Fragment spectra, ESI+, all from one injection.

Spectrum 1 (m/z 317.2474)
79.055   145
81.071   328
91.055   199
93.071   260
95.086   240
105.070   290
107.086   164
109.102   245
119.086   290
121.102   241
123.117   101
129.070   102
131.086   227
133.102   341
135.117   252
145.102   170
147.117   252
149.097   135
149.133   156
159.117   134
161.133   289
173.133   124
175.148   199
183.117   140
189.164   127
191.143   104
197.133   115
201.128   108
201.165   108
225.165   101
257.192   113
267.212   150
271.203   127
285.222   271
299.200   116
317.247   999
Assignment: Unknown. Elutes at 11.2 min.

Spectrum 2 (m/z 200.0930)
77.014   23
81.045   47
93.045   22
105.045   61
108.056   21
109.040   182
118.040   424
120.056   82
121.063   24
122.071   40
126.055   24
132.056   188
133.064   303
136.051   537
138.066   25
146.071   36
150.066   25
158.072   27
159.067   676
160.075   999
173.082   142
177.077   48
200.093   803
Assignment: The ion is C10H10N5+. Estimated probability 0.93. Elutes at 11.3 min.

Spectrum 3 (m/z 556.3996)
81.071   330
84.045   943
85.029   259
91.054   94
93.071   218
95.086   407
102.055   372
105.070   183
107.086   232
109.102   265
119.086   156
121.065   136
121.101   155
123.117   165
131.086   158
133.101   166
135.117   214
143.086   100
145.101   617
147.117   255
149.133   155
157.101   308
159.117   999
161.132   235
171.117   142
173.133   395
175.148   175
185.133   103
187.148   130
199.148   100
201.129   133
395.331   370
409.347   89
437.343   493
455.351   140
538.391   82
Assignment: The ion is C34H54NO5+. Estimated probability 0.99. Elutes at 11.2 min.

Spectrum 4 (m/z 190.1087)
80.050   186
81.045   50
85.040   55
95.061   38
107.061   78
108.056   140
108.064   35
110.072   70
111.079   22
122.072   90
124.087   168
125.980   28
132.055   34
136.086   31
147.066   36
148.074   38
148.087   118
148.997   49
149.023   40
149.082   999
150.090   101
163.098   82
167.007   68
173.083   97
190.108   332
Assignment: The ion is C9H12N5+. Estimated probability 0.99. Elutes at 11.2 min.

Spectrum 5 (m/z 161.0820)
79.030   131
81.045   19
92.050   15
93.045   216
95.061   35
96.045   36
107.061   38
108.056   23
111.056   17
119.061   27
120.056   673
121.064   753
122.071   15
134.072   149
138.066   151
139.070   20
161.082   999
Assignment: The ion is C8H9N4+. Estimated probability 1.00. Elutes at 11.2 min.

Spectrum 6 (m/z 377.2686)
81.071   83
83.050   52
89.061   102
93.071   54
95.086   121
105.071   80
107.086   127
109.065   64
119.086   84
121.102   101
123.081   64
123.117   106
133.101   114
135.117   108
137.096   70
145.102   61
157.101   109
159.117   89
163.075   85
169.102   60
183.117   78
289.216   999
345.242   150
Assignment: C23H37O4+; most likely C23H36O4 as [M+H]+. No structure assigned. Estimated probability 0.95. Elutes at 11.2 min.
Chance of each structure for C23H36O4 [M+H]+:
C=C1C2CCC3(CCC4C(C)(C(=O)OC)CCCC4(C)C3C2)C1OCOC 0.12
none of these 0.88

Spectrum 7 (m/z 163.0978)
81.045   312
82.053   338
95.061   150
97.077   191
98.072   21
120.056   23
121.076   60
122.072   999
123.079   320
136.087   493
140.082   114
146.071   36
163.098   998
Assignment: The ion is C8H11N4+. Estimated probability 1.00. Elutes at 11.4 min.

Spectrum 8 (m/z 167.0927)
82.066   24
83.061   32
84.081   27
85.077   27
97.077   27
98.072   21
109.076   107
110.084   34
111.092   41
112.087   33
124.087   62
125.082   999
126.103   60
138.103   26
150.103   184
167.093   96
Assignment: C7H11N4O+; most likely C7H10N4O as [M+H]+. No structure assigned. Class: Organonitrogen compounds. Estimated probability 0.93. Elutes at 11.2 min.
Chance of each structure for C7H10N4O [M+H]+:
CC(=O)Nc1nc(C)nc(C)n1 (in silico) 0.06
CC(=O)Nc1nnc(C)c(C)n1 (in silico) 0.05
N-[6-(methylamino)pyrimidin-4-yl]acetamide, CNc1cc(NC(C)=O)ncn1 0.04
none of these 0.85

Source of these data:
MS platform: Q Exactive
Preparation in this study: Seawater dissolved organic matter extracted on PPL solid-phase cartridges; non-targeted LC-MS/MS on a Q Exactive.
Run type: pooled QC
Title: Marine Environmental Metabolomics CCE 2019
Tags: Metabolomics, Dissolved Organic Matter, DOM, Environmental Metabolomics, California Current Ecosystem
